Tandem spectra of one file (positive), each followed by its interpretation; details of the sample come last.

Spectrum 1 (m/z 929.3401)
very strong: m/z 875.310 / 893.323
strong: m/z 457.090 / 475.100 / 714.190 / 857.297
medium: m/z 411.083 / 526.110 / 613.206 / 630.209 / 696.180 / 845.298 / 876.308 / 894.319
No confident match or formula. RT = 245 s

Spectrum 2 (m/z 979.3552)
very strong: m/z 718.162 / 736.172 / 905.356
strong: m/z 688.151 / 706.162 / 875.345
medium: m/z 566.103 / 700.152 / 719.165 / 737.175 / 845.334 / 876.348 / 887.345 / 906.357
Not annotated. RT = 277 s

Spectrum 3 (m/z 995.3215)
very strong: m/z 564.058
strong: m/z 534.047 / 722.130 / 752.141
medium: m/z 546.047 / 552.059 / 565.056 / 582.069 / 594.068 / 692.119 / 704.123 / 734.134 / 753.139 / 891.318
No annotation. RT = 279 s

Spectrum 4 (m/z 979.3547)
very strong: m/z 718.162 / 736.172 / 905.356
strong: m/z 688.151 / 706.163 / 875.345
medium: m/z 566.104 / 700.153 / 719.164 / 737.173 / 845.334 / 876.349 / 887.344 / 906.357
No confident match or formula. RT = 283 s

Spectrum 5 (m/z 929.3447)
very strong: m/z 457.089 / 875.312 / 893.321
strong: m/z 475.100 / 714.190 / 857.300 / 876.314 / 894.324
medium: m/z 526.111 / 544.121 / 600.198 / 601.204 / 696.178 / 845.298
No annotation. RT = 244 s

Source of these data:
Organism: Pseudomonas sp. GV021
MS platform: Q Exactive
Preparation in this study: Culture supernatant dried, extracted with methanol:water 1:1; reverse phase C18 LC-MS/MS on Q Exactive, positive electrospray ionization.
Sample: strain: Pseudomonas sp. GV021; method: C18 reverse phase, positive mode, Q Exactive; extract: methanol-water (1:1); medium: R2A; material: culture supernatant
Study: Populus trees 153 microbial isolates
